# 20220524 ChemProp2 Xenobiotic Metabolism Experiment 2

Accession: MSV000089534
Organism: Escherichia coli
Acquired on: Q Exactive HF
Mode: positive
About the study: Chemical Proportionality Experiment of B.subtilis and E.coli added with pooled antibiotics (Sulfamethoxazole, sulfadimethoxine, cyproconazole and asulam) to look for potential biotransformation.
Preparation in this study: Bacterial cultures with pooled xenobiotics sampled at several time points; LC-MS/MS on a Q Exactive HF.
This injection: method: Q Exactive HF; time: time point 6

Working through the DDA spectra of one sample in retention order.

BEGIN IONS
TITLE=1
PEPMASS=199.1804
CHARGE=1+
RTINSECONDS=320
55.055 24
69.070 66 C5H9+
72.045 60 C3H6NO+
74.097 999 C4H12N+
80.948 24
83.086 84 C6H11+
100.076 308 C5H10NO+ (loss of C6H13N)
111.117 24
117.102 24
199.181 251 C11H23N2O+ precursor
END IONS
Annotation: Likely formula C11H22N2O ([M+H]+, ion C11H23N2O+). Estimated probability 0.96.
Structure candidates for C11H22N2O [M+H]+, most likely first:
3-cyclohexyl-1,1-diethylurea, CCN(CC)C(=O)NC1CCCCC1 (20%)
not listed (80%)

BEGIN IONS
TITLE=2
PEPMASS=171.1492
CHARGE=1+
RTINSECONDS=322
55.055 97 C4H7+
69.070 28
72.045 881 C3H6NO+ (loss of C6H13N)
83.086 261 C6H11+ (loss of C3H8N2O)
89.071 999 C3H9N2O+ (loss of C6H10)
156.093 34
171.149 820 C9H19N2O+ precursor
END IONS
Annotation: Likely formula C9H18N2O ([M+H]+, ion C9H19N2O+). Estimated probability 0.90.
Structure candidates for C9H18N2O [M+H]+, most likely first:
3-Cyclohexyl-1,1-dimethylurea, CN(C)C(=O)NC1CCCCC1 (28%)
not listed (72%)

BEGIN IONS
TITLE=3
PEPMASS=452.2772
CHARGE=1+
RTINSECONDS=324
62.061 190 C2H8NO+
67.055 87 C5H7+
69.070 152 C5H9+
81.070 108 C6H9+
83.086 119 C6H11+
95.086 105 C7H11+
97.102 110 C7H13+
221.821 219
280.263 103 C18H34NO+
311.258 999 C19H35O3+
END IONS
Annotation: [M+H]+ of LPE 16:1, C21H42NO7P (rule-based lipid annotation).

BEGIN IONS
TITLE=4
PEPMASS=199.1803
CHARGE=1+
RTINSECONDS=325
55.055 26
69.070 43 C5H9+
72.045 63 C3H6NO+
74.097 999 C4H12N+
80.948 22
82.945 22
83.086 68 C6H11+
100.076 286 C5H10NO+ (loss of C6H13N)
117.102 31
199.180 237 C11H23N2O+ precursor
END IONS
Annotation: Likely formula C11H22N2O ([M+H]+, ion C11H23N2O+). Likely class: Organic carbonic acids and derivatives. Estimated probability 0.96.
Structure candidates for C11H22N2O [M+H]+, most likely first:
3-cyclohexyl-1,1-diethylurea, CCN(CC)C(=O)NC1CCCCC1 (20%)
not listed (80%)

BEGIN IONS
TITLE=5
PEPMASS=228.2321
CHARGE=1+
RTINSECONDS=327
57.071 197 C4H9+
71.086 118 C5H11+
84.908 45
85.101 101 C6H13+
95.086 76 C7H11+
203.813 34
224.833 79
228.232 999 C14H30NO+ precursor
END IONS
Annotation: The ion is C14H30NO+. Estimated probability 1.00.

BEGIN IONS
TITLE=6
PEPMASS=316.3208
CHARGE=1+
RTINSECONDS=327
57.071 150 C4H9+
70.066 101
71.086 95 C5H11+
79.077 11
85.102 57 C6H13+
88.076 249
106.087 434
298.310 15
316.321 999 C19H42NO2+ precursor
END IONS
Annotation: The ion is C19H42NO2+. Estimated probability 1.00.

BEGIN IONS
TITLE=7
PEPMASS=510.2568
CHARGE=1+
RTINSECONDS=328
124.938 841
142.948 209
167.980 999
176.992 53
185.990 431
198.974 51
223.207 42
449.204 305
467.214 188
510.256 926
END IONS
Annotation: Unassigned.

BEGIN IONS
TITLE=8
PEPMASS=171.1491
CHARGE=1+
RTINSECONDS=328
55.055 102 C4H7+
72.045 995 C3H6NO+ (loss of C6H13N)
83.086 255 C6H11+ (loss of C3H8N2O)
89.071 999 C3H9N2O+ (loss of C6H10)
171.149 869 C9H19N2O+ precursor
END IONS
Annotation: Likely formula C9H18N2O ([M+H]+, ion C9H19N2O+). Estimated probability 0.90.
Structure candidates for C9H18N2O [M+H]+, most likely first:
3-Cyclohexyl-1,1-dimethylurea, CN(C)C(=O)NC1CCCCC1 (28%)
not listed (72%)

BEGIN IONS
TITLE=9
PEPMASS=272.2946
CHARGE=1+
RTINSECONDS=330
57.071 298 C4H9+
62.061 471 C2H8NO+
71.086 219 C5H11+
85.102 142 C6H13+
185.071 44
254.283 20
272.295 999 C17H38NO+ precursor
END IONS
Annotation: Likely formula C17H37NO ([M+H]+, ion C17H38NO+). Estimated probability 0.99.
Structure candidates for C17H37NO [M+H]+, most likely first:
CCCCCCCCCCCCCC(C)NCCO (in silico) (12%)
2-pentadecoxyethanamine, CCCCCCCCCCCCCCCOCCN (10%)
not listed (78%)

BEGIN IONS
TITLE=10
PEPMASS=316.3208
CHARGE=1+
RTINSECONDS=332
57.071 107 C4H9+
70.066 87
71.086 75 C5H11+
79.078 11
85.102 41 C6H13+
88.076 207
102.092 16
106.087 310
298.310 40 C19H40NO+ (loss of H2O)
316.321 999 C19H42NO2+ precursor
END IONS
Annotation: The ion is C19H42NO2+. Estimated probability 1.00.

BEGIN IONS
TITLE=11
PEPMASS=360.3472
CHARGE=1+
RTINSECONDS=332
57.070 51 C4H9+
70.066 84 C4H8N+
71.086 126 C5H11+
74.097 101 C4H12N+
88.076 284 C4H10NO+
102.091 140 C5H12NO+
127.909 58
198.251 50
298.310 709 C19H40NO+ (loss of C2H6O2)
360.348 999 C21H46NO3+ precursor
END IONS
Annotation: The ion is C21H46NO3+. Likely class: Organonitrogen compounds. Estimated probability 0.99.

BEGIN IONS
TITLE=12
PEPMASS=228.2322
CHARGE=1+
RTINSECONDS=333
57.071 256 C4H9+
71.086 171 C5H11+
83.921 35
85.102 94 C6H13+
95.085 47 C7H11+
102.981 35
224.845 83
228.232 999 C14H30NO+ precursor
END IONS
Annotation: The ion is C14H30NO+. Estimated probability 1.00.
